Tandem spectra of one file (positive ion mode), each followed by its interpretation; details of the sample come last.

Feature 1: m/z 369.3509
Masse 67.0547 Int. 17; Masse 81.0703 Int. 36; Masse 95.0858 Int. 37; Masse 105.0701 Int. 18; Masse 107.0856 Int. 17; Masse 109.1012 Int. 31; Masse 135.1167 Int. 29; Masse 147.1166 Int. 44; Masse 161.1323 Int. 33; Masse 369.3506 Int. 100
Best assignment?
Composition C27H45+; not identified further. Class: Steroids and steroid derivatives. It comes off at 5.4 min.
Peaks: 67.0547 C5H7+; 81.0703 C6H9+; 95.0858 C7H11+; 105.0701 C8H9+; 107.0856 C8H11+; 109.1012 C8H13+; 135.1167 C10H15+; 147.1166 C11H15+; 161.1323 C12H17+; 369.3506 precursor

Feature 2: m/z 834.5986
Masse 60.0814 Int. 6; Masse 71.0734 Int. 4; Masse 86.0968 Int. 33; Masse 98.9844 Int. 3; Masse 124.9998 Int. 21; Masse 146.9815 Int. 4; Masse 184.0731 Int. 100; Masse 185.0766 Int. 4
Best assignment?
[M+H]+ of PC 40:6, C48H84NO8P. It comes off at 5.5 min.
Peaks: 60.0814 C3H10N+; 86.0968 C5H12N+; 124.9998 C2H6O4P+; 184.0731 C5H15NO4P+

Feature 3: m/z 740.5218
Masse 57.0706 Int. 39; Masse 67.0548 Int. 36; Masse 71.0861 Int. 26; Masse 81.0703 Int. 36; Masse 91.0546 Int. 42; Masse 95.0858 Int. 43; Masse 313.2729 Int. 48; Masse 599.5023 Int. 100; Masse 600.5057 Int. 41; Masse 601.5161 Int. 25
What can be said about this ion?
Composition C41H75NO8P+; not identified further. Class: Glycerophospholipids. It comes off at 5.6 min.
Peaks: 57.0706 C4H9+; 67.0548 C5H7+; 71.0861 C5H11+; 81.0703 C6H9+; 91.0546 C7H7+; 95.0858 C7H11+; 313.2729 C19H37O3+; 599.5023 C39H67O4+ (loss of C2H8NO4P)

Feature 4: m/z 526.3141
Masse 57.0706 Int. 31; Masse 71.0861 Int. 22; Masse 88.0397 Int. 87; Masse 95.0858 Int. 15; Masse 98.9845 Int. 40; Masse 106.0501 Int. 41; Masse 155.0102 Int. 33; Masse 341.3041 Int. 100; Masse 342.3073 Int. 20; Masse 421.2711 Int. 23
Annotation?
[M+H]+ of LPS 18:0, C24H48NO9P. It comes off at 5.7 min.
Peaks: 57.0706 C4H9+; 71.0861 C5H11+; 88.0397 C3H6NO2+; 95.0858 C7H11+; 98.9845 H4O4P+; 106.0501 C3H8NO3+; 155.0102 C3H8O5P+; 341.3041 C21H41O3+ (loss of C3H8NO6P); 421.2711 C21H42O6P+ (loss of C3H7NO3)

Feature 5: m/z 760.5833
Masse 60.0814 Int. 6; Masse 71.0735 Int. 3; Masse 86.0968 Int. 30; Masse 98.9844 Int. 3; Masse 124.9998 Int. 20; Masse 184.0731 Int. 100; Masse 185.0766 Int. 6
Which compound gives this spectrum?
phosphatidylcholine; PC 34:1; C42H82NO8P; [M+H]+. It comes off at 5.7 min.
Peaks: 60.0814 C3H10N+; 86.0968 C5H12N+; 124.9998 C2H6O4P+; 184.0731 C5H15NO4P+

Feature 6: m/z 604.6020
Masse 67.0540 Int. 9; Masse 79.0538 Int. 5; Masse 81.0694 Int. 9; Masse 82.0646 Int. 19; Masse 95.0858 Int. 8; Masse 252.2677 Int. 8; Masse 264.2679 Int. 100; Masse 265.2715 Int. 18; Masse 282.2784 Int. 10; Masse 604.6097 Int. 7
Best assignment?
Cer 18:1;O2/22:0, C40H79NO3, [M+H-H2O]+; ceramide by its class-specific fragments. Double-bond positions are not determined. It comes off at 5.5 min.
Peaks: 67.0540 C5H7+; 79.0538 C6H7+; 81.0694 C6H9+; 82.0646 C5H8N+; 95.0858 C7H11+; 264.2679 C18H34N+; 282.2784 C18H36NO+; 604.6097 precursor

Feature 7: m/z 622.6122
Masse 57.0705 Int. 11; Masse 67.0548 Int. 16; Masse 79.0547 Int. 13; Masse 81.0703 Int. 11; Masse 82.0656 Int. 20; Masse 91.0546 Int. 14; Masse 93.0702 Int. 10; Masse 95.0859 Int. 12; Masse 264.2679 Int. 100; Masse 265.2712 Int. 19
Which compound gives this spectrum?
ceramide; Cer 18:1;O2/22:0; C40H79NO3; [M+H]+. It comes off at 5.5 min.
Peaks: 57.0705 C4H9+; 67.0548 C5H7+; 79.0547 C6H7+; 81.0703 C6H9+; 82.0656 C5H8N+; 91.0546 C7H7+; 93.0702 C7H9+; 95.0859 C7H11+; 264.2679 C18H34N+

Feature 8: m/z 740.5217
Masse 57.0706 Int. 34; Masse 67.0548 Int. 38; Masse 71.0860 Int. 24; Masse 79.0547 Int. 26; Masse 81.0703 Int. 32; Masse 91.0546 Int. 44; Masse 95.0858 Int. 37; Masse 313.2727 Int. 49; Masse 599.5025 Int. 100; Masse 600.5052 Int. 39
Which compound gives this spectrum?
Composition C41H75NO8P+; not identified further. Class: Glycerophospholipids. It comes off at 5.5 min.
Peaks: 57.0706 C4H9+; 67.0548 C5H7+; 71.0860 C5H11+; 79.0547 C6H7+; 81.0703 C6H9+; 91.0546 C7H7+; 95.0858 C7H11+; 313.2727 C19H37O3+; 599.5025 C39H67O4+ (loss of C2H8NO4P)

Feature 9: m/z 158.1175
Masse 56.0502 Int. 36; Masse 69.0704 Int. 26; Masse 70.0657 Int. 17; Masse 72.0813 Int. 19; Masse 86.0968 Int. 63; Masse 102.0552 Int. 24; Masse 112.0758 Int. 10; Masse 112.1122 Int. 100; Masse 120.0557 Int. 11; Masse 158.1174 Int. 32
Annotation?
C8H16NO2+; most likely C8H15NO2 as [M+H]+. No structure assigned. It comes off at 5.5 min.
Peaks: 56.0502 C3H6N+ (loss of C5H10O2); 69.0704 C5H9+ (loss of C3H7NO2); 70.0657 C4H8N+ (loss of C4H8O2); 72.0813 C4H10N+ (loss of C4H6O2); 86.0968 C5H12N+ (loss of C3H4O2); 102.0552 C4H8NO2+ (loss of C4H8); 112.0758 C6H10NO+ (loss of C2H6O); 112.1122 C7H14N+ (loss of CH2O2); 158.1174 precursor
Candidates for C8H15NO2 [M+H]+, with the chance of each: 2-(ethenylamino)-4-methylpentanoic acid, C=CNC(CC(C)C)C(=O)O 0.13; 2-methyl-4-(2-methylpropyl)-1,3-oxazolidin-5-one, CC(C)CC1NC(C)OC1=O 0.04; something else 0.83

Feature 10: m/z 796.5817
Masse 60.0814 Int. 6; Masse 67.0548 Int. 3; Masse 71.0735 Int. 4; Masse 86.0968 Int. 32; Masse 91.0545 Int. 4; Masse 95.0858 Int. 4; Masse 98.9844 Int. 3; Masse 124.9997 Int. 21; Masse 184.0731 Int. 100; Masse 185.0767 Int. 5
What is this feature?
Ion formula probably C45H83NO8P+. It comes off at 5.5 min.
Peaks: 60.0814 C3H10N+; 86.0968 C5H12N+; 124.9997 C2H6O4P+; 184.0731 C5H15NO4P+

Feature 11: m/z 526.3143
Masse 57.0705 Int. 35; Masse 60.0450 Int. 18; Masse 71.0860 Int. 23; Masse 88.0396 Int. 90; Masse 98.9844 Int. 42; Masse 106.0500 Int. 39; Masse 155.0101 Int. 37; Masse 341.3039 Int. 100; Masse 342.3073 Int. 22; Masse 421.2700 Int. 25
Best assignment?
[M+H]+ of LPS 18:0, C24H48NO9P. It comes off at 5.9 min.
Peaks: 57.0705 C4H9+; 60.0450 C2H6NO+; 71.0860 C5H11+; 88.0396 C3H6NO2+; 98.9844 H4O4P+; 106.0500 C3H8NO3+; 155.0101 C3H8O5P+; 341.3039 C21H41O3+ (loss of C3H8NO6P); 421.2700 C21H42O6P+ (loss of C3H7NO3)

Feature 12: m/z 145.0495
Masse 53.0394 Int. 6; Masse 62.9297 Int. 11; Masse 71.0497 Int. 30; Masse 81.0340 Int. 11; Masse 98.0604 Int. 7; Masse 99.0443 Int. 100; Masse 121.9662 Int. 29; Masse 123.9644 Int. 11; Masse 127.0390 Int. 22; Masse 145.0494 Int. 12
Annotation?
Composition C6H9O4+; not identified further. It comes off at 5.7 min.
Peaks: 53.0394 C4H5+ (loss of C2H4O4); 71.0497 C4H7O+ (loss of C2H2O3); 81.0340 C5H5O+ (loss of CH2O2 + H2O); 99.0443 C5H7O2+ (loss of CH2O2); 127.0390 C6H7O3+ (loss of H2O); 145.0494 precursor

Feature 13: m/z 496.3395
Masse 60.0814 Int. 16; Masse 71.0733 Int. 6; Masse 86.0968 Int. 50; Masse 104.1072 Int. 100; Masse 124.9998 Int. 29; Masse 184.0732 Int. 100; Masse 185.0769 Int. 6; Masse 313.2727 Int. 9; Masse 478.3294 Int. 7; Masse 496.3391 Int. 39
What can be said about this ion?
Lipid: LPC 16:0 (C24H50NO7P, [M+H]+). It comes off at 5.6 min.
Peaks: 60.0814 C3H10N+; 86.0968 C5H12N+; 104.1072 C5H14NO+; 124.9998 C2H6O4P+; 184.0732 C5H15NO4P+; 313.2727 C19H37O3+ (loss of C5H14NO4P); 478.3294 C24H49NO6P+ (loss of H2O); 496.3391 precursor

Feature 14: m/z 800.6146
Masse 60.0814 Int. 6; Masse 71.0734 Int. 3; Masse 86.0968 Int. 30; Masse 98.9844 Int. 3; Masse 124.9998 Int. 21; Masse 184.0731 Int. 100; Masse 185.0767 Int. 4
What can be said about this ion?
Composition C45H87NO8P+; not identified further. Class: Glycerophospholipids. It comes off at 5.5 min.
Peaks: 60.0814 C3H10N+; 86.0968 C5H12N+; 124.9998 C2H6O4P+; 184.0731 C5H15NO4P+

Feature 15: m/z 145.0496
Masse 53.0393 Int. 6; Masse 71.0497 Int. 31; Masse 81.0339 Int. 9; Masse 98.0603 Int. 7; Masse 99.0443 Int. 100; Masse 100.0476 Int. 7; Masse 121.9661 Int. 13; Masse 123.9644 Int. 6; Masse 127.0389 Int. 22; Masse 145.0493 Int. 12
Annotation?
Composition C6H9O4+; not identified further. It comes off at 5.9 min.
Peaks: 53.0393 C4H5+ (loss of C2H4O4); 71.0497 C4H7O+ (loss of C2H2O3); 81.0339 C5H5O+ (loss of CH2O2 + H2O); 99.0443 C5H7O2+ (loss of CH2O2); 127.0389 C6H7O3+ (loss of H2O); 145.0493 precursor

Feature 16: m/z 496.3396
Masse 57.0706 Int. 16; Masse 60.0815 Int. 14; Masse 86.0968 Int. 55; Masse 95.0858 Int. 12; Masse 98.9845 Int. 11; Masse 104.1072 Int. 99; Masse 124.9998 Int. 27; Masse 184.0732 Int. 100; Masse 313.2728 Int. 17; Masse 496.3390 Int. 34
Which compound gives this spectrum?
lysophosphatidylcholine; LPC 16:0; C24H50NO7P; [M+H]+. It comes off at 5.7 min.
Peaks: 57.0706 C4H9+; 60.0815 C3H10N+; 86.0968 C5H12N+; 95.0858 C7H11+; 98.9845 H4O4P+; 104.1072 C5H14NO+; 124.9998 C2H6O4P+; 184.0732 C5H15NO4P+; 313.2728 C19H37O3+ (loss of C5H14NO4P); 496.3390 precursor

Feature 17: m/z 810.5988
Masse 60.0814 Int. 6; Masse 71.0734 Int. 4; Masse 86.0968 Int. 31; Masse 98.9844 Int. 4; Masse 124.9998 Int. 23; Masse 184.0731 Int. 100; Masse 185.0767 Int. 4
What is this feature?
phosphatidylcholine; PC 38:4; C46H84NO8P; [M+H]+. It comes off at 5.6 min.
Peaks: 60.0814 C3H10N+; 86.0968 C5H12N+; 124.9998 C2H6O4P+; 184.0731 C5H15NO4P+

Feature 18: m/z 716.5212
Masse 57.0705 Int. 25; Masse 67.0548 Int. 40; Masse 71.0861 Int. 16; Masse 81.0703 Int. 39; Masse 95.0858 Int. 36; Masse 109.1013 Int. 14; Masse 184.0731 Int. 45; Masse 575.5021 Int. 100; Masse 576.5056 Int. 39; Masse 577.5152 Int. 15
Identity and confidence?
Composition C39H75NO8P+; not identified further. Class: Glycerophospholipids. It comes off at 5.5 min.
Peaks: 57.0705 C4H9+; 67.0548 C5H7+; 71.0861 C5H11+; 81.0703 C6H9+; 95.0858 C7H11+; 109.1013 C8H13+; 184.0731 C5H15NO4P+; 575.5021 C37H67O4+ (loss of C2H8NO4P)

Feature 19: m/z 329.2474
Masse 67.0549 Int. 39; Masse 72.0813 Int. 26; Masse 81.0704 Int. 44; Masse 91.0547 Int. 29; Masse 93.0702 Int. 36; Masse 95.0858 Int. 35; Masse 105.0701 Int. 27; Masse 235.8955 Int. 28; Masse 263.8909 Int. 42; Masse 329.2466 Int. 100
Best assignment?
Composition C22H33O2+; not identified further. It comes off at 5.7 min.
Peaks: 67.0549 C5H7+; 81.0704 C6H9+; 91.0547 C7H7+; 93.0702 C7H9+; 95.0858 C7H11+; 105.0701 C8H9+; 329.2466 precursor

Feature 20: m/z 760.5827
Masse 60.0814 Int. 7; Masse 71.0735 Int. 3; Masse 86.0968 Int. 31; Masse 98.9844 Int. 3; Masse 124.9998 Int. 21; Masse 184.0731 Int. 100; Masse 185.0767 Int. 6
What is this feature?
phosphatidylcholine; PC 34:1; C42H82NO8P; [M+H]+. It comes off at 5.5 min.
Peaks: 60.0814 C3H10N+; 86.0968 C5H12N+; 124.9998 C2H6O4P+; 184.0731 C5H15NO4P+

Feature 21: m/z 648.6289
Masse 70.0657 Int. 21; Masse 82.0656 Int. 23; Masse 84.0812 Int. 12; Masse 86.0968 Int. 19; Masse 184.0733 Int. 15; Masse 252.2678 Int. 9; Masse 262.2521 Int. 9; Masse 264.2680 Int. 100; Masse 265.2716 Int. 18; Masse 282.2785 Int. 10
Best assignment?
Level 3: Cer 18:1;O2/24:1 | C42H81NO3 | [M+H]+. It comes off at 5.7 min.
Peaks: 70.0657 C4H8N+; 82.0656 C5H8N+; 84.0812 C5H10N+; 252.2678 C17H34N+; 262.2521 C18H32N+; 264.2680 C18H34N+; 282.2785 C18H36NO+

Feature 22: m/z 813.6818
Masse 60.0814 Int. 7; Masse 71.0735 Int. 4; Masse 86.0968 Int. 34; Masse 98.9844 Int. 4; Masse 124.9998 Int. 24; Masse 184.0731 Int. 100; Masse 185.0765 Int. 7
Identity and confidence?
SM 42:2;O2, C47H93N2O6P, [M+H]+; sphingomyelin by its class-specific fragments. It comes off at 5.5 min.
Peaks: 60.0814 C3H10N+; 86.0968 C5H12N+; 124.9998 C2H6O4P+; 184.0731 C5H15NO4P+

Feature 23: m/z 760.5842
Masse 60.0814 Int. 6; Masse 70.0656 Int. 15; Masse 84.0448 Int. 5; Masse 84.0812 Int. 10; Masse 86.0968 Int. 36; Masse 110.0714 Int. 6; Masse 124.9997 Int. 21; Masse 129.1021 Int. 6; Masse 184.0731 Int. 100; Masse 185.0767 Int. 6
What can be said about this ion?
Fragments are those of a phosphatidylcholine. Mass fits PC 34:1, C42H82NO8P, as [M+H]+. Sum composition; the individual chains are not resolved. It comes off at 5.8 min.
Peaks: 60.0814 C3H10N+; 70.0656 C4H8N+; 84.0448 C4H6NO+; 84.0812 C5H10N+; 86.0968 C5H12N+; 124.9997 C2H6O4P+; 184.0731 C5H15NO4P+

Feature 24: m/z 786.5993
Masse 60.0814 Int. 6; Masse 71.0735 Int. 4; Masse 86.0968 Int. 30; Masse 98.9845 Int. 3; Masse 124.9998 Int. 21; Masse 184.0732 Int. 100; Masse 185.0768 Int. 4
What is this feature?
Fragments are those of a phosphatidylcholine. Mass fits PC 36:2, C44H84NO8P, as [M+H]+. It comes off at 5.7 min.
Peaks: 60.0814 C3H10N+; 86.0968 C5H12N+; 124.9998 C2H6O4P+; 184.0732 C5H15NO4P+

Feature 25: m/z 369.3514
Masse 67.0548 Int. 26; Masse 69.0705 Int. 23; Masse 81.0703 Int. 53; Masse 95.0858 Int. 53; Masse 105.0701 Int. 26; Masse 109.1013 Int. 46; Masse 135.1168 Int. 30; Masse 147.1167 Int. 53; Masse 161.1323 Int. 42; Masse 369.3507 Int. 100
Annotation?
Composition C27H45+; not identified further. Class: Steroids and steroid derivatives. It comes off at 5.8 min.
Peaks: 67.0548 C5H7+; 69.0705 C5H9+; 81.0703 C6H9+; 95.0858 C7H11+; 105.0701 C8H9+; 109.1013 C8H13+; 135.1168 C10H15+; 147.1167 C11H15+; 161.1323 C12H17+; 369.3507 precursor

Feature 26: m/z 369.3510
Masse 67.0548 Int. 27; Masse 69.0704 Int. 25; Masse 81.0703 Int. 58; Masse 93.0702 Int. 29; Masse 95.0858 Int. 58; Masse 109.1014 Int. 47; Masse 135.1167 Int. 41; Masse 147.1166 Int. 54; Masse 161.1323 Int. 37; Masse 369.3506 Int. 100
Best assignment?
Composition C27H45+; not identified further. Class: Steroids and steroid derivatives. It comes off at 5.6 min.
Peaks: 67.0548 C5H7+; 69.0704 C5H9+; 81.0703 C6H9+; 93.0702 C7H9+; 95.0858 C7H11+; 109.1014 C8H13+; 135.1167 C10H15+; 147.1166 C11H15+; 161.1323 C12H17+; 369.3506 precursor

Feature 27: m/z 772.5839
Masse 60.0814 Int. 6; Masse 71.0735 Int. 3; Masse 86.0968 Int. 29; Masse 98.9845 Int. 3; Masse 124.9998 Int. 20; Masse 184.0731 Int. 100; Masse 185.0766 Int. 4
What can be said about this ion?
Composition C43H83NO8P+; not identified further. Class: Glycerophospholipids. It comes off at 5.5 min.
Peaks: 60.0814 C3H10N+; 86.0968 C5H12N+; 124.9998 C2H6O4P+; 184.0731 C5H15NO4P+

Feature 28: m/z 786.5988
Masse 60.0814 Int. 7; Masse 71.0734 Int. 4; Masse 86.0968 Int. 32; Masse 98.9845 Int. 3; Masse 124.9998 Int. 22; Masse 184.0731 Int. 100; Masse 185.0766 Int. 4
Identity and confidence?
Level 3: PC 36:2 | C44H84NO8P | [M+H]+. It comes off at 5.5 min.
Peaks: 60.0814 C3H10N+; 86.0968 C5H12N+; 124.9998 C2H6O4P+; 184.0731 C5H15NO4P+

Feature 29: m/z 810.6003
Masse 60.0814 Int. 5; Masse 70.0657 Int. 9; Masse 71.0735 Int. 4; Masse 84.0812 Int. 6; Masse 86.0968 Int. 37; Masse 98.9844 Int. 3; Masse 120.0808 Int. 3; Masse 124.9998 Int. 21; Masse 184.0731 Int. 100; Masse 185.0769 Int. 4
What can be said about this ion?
Level 3: PC 38:4 | C46H84NO8P | [M+H]+. It comes off at 5.8 min.
Peaks: 60.0814 C3H10N+; 70.0657 C4H8N+; 84.0812 C5H10N+; 86.0968 C5H12N+; 124.9998 C2H6O4P+; 184.0731 C5H15NO4P+

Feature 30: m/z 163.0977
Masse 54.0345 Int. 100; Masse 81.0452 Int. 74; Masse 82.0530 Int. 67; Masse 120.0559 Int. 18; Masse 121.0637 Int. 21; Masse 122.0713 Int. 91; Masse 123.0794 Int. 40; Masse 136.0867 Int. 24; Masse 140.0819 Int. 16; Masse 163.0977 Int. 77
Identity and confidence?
Composition C8H11N4+; not identified further. It comes off at 5.5 min.
Peaks: 54.0345 C3H4N+ (loss of C5H7N3); 81.0452 C4H5N2+ (loss of C4H6N2); 120.0559 C6H6N3+ (loss of C2H5N); 121.0637 C6H7N3+•; 122.0713 C6H8N3+ (loss of C2H3N); 123.0794 C6H9N3+•; 136.0867 C7H10N3+ (loss of HCN); 163.0977 precursor

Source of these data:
Organism: Mus musculus
Instrument: Q Exactive Plus
Strain: C3H/HeJ
Material: liver
Time: 17 days after infection
Treatment: infected, benznidazole
Method: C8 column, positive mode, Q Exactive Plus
Health: acute Chagas disease
Project: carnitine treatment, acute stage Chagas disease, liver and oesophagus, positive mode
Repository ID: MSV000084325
